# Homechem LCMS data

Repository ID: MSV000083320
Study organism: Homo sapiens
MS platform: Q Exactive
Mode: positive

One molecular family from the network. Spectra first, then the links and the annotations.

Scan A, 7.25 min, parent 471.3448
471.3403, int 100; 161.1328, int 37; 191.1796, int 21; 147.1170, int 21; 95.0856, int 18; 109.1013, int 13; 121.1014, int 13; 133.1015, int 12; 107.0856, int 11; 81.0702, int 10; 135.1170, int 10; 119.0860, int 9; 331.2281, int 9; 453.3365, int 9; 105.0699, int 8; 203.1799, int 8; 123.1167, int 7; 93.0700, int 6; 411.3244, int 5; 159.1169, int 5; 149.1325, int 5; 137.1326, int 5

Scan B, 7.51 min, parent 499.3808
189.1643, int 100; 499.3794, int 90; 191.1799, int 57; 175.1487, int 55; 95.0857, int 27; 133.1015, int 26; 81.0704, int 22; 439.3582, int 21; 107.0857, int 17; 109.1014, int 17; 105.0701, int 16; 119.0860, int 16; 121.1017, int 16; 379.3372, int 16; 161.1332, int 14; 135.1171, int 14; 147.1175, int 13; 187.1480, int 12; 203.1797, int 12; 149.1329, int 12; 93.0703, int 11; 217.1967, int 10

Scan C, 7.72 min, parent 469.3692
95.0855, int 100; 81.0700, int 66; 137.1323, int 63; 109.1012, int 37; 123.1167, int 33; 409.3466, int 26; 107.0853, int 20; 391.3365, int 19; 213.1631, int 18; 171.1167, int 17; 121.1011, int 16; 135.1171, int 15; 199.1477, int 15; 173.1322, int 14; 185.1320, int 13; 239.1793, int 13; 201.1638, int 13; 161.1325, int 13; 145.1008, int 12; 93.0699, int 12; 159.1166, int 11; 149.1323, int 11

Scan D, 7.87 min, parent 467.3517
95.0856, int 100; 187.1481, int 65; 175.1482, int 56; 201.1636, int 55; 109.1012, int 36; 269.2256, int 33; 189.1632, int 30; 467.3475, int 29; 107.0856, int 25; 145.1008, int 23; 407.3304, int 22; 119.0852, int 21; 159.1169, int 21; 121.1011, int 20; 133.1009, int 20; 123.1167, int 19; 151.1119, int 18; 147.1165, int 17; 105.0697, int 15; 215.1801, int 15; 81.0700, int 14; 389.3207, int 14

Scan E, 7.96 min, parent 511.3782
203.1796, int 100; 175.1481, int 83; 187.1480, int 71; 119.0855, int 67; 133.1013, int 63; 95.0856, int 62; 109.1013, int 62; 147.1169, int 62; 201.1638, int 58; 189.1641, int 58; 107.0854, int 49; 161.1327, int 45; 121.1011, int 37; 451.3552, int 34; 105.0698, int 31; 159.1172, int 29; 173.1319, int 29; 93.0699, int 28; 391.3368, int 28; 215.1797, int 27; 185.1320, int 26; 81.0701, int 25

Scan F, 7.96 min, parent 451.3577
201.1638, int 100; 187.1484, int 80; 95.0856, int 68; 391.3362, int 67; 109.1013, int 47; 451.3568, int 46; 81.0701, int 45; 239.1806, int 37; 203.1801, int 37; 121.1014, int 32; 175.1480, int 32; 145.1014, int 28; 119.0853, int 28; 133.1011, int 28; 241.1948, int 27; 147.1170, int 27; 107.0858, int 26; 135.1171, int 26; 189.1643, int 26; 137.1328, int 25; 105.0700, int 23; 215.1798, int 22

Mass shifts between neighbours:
E vs F: delta m/z 60.0205, +C2H4O2
C vs F: delta m/z 18.0115, +H2O
D vs F: delta m/z 15.9940, +O
E vs B: delta m/z 11.9974, +C
E vs A: delta m/z 40.0334, +C3H4

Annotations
F: Fragments: 391.3362 C29H43+, 201.1638 C15H21+, 187.1484 C14H19+, 109.1013 C8H13+, 95.0856 C7H11+, 81.0701 C6H9+. Level 2: methyl betulonate | C31H48O3 | [M+H-H2O]+ | C=C(C)C1CCC2(C(=O)OC)CCC3(C)C(CCC4C5(C)CCC(=O)C(C)(C)C5CCC43C)C12 Regioisomers cannot be ruled out by MS2. (Prenol lipids)
E: Ion formula C33H51O4+; adduct and structure open. Likely class: Prenol lipids.
C: Ion formula C31H49O3+; adduct and structure open. Confidence 1.00.
D: Ion formula C31H47O3+; adduct and structure open. Likely class: Prenol lipids.
B: Ion formula C32H51O4+; adduct and structure open. Likely class: Prenol lipids.
A: Formula C30H46O4, ion [M+H]+. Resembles 11-Keto-beta-boswellic acid (CC1CCC2(C)CCC3(C)C(=CC(=O)C4C5(C)CCC(O)C(C)(C(=O)O)C5CCC43C)C2C1C) but not peak for peak; possibly an isomer. The spectrum does not separate it from CC1CCC2(C)CCC3(C)C(=C2C1C)CC(=O)C1C2(C)CCC(O)C(C)(C(=O)O)C2CCC13C. Belongs to Prenol lipids.
